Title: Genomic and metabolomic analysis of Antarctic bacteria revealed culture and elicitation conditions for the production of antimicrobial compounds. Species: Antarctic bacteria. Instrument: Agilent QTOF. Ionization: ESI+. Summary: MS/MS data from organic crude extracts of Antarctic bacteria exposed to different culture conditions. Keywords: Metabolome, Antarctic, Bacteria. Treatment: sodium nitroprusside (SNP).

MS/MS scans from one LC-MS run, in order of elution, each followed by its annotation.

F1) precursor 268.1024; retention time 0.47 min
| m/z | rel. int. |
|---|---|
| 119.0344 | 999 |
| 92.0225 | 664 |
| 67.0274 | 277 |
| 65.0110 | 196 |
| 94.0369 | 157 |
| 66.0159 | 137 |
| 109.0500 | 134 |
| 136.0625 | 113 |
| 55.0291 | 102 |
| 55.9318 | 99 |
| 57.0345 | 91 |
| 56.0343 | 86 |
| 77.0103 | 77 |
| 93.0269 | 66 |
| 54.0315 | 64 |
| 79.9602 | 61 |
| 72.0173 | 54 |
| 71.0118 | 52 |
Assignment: Level 3: C10H13N5O4 | [M+H]+ | Adenosine or isomer | Nc1ncnc2c1ncn2C1OC(CO)C(O)C1O.
Peak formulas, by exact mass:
55.0291: C2H3N2+
67.0274: C3H3N2+
71.0118: C3H3O2+
92.0225: C4H2N3+

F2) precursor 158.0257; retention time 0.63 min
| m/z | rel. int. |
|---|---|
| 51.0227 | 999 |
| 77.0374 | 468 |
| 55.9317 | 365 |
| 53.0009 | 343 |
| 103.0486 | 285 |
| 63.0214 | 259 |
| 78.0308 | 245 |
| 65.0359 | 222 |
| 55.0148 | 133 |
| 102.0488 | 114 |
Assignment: Ion formula C6H8NO2S+; adduct and structure open. (p = 0.99).
Peak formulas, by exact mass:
51.0227: C4H3+
53.0009: C3HO+
63.0214: C5H3+ loss of CH5NO2S
77.0374: C6H5+ loss of H3NO2S

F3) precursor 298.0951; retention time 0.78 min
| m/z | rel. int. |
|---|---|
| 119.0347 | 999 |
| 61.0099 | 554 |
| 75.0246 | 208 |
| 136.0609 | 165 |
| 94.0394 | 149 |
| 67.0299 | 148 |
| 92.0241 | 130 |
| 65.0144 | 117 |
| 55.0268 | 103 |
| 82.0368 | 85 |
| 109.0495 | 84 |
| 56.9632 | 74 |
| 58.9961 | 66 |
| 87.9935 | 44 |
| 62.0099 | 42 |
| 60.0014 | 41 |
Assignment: C11H15N5O3S, seen as [M+H]+. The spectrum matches 5'-methylthioadenosine, CSCC1OC(n2cnc3c(N)ncnc32)C(O)C1O (MSI level 2).
Peak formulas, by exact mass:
58.9961: C2H3S+
61.0099: C2H5S+
65.0144: C3HN2+
67.0299: C3H3N2+
75.0246: C3H7S+
92.0241: C4H2N3+
94.0394: C4H4N3+
109.0495: C4H5N4+
119.0347: C5H3N4+
136.0609: C5H6N5+ protonated adenine

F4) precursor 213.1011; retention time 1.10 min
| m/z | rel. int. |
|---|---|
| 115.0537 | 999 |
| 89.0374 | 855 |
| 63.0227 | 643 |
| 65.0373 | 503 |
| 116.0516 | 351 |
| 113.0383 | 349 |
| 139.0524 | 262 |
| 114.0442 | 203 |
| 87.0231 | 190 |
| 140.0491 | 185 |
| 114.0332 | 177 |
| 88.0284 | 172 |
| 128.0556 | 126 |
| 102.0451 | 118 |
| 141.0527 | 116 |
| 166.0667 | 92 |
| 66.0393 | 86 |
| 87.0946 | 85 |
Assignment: Ion C13H13N2O+, likely [M+H]+ of C13H12N2O; structure open. (p = 0.86).
Peak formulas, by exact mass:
63.0227: C5H3+
65.0373: C5H5+
89.0374: C7H5+
113.0383: C9H5+
115.0537: C9H7+ loss of C4H6N2O
139.0524: C11H7+ loss of C2H6N2O
140.0491: C10H6N+ loss of C3H7NO

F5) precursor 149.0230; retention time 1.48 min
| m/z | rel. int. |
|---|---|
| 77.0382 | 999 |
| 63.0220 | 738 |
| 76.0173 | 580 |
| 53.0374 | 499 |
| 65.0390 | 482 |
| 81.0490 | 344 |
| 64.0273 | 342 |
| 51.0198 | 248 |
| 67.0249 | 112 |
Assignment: Ion formula C8H5O3+; adduct and structure open. (p = 0.96).
Peak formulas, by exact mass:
63.0220: C5H3+ loss of C3H2O3
65.0390: C5H5+ loss of C3O3
77.0382: C6H5+ loss of C2O3

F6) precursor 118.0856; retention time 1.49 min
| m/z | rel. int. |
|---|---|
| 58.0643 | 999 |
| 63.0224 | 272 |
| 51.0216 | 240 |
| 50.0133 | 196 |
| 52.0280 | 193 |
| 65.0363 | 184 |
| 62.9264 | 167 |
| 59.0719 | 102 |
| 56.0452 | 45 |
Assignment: Ion formula C5H12NO2+; adduct and structure open. (p = 0.92).
Peak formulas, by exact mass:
51.0216: C4H3+ loss of CH9NO2
58.0643: C3H8N+ loss of C2H4O2

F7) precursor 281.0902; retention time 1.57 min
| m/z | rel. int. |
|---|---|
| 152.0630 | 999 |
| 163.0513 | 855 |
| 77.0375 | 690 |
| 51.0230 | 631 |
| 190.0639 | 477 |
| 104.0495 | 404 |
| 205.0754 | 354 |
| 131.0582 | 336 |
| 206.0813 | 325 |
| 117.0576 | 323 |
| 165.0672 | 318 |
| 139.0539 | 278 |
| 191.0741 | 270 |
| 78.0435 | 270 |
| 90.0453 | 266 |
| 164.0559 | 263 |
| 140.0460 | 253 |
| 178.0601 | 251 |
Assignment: Ion C16H13N2O3+, likely [M+H]+ of C16H12N2O3; structure open. (p = 0.97).
Peak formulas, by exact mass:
51.0230: C4H3+
77.0375: C6H5+
104.0495: C7H6N+
139.0539: C11H7+
163.0513: C8H7N2O2+
190.0639: C14H8N+ loss of C2H5NO3
205.0754: C14H9N2+ loss of C2H4O3

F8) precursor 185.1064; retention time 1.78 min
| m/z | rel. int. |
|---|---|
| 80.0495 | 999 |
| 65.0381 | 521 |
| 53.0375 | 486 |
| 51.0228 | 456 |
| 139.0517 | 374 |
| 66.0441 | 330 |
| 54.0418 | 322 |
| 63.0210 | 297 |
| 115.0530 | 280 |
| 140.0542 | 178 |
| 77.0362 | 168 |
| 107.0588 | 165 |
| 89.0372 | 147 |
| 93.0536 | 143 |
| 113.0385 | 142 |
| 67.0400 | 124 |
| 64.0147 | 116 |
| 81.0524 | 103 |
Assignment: Ion C12H13N2+, likely [M+H]+ of C12H12N2; structure open. (p = 0.99).
Peak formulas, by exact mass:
51.0228: C4H3+
53.0375: C4H5+
65.0381: C5H5+
80.0495: C5H6N+
89.0372: C7H5+ loss of C5H8N2
107.0588: C6H7N2+ loss of C6H6
113.0385: C9H5+ loss of C3H8N2
115.0530: C9H7+ loss of C3H6N2

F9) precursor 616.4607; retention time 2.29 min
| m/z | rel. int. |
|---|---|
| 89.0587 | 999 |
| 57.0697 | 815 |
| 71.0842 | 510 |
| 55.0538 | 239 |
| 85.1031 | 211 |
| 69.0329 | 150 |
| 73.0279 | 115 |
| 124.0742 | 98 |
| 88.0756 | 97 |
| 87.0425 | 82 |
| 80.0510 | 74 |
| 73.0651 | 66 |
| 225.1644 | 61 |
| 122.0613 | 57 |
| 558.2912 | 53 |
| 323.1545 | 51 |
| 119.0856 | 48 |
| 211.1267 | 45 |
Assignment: Ion C30H66NO11+, likely [M+NH4]+ of C30H62O11; structure open. (p = 0.94).
Possible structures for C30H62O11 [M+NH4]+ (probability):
CCCCCCCCCCOCCOCCOCCOCCOCCOCCOCCOCCOCCOCCO, p=49%
something else, p=51%
Peak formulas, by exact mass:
55.0538: C4H7+
57.0697: C4H9+
69.0329: C4H5O+
71.0842: C5H11+
73.0279: C3H5O2+
73.0651: C4H9O+
87.0425: C4H7O2+
89.0587: C4H9O2+
119.0856: C9H11+
225.1644: C17H21+

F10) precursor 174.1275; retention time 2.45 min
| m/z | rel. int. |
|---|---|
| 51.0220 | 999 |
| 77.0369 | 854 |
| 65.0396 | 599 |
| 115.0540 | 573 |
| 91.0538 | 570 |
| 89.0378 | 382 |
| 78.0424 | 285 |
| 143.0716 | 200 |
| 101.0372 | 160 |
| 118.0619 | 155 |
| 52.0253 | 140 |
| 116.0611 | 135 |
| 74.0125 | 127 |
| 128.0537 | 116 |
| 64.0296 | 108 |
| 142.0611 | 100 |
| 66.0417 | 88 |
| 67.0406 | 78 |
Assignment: Ion formula C12H16N+; adduct and structure open. (p = 1.00).
Peak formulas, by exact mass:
51.0220: C4H3+
65.0396: C5H5+
77.0369: C6H5+ loss of C6H11N
89.0378: C7H5+ loss of C5H11N
91.0538: C7H7+ loss of C5H9N
101.0372: C8H5+ loss of C4H11N
115.0540: C9H7+ loss of C3H9N

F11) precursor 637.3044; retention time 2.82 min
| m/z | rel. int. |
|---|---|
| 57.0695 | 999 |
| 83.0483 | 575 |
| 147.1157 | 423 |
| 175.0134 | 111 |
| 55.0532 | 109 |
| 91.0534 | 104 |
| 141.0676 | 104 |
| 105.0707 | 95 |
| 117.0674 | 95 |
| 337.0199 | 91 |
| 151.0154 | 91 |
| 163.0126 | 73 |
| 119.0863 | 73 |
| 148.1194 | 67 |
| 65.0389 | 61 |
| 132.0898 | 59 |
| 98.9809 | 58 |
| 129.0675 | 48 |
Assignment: Level 4: C23H46N6O13 | [M+Na]+.
Peak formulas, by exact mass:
55.0532: C4H7+
57.0695: C4H9+
65.0389: C5H5+
83.0483: C5H7O+
91.0534: C7H7+
105.0707: C8H9+
119.0863: C9H11+
147.1157: C11H15+

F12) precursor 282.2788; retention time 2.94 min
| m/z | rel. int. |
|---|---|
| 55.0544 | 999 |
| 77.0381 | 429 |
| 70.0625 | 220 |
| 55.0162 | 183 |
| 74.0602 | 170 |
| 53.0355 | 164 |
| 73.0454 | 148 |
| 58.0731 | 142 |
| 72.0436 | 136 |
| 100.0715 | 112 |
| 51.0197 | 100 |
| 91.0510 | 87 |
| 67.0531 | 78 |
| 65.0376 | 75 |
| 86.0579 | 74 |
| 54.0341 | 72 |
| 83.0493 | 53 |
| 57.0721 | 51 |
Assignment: Ion formula C18H36NO+; adduct and structure open. May be an in-source fragment. (p = 1.00).
Peak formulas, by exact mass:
54.0341: C3H4N+
55.0162: C3H3O+
55.0544: C4H7+
65.0376: C5H5+
67.0531: C5H7+
72.0436: C3H6NO+
74.0602: C3H8NO+
77.0381: C6H5+
83.0493: C5H7O+
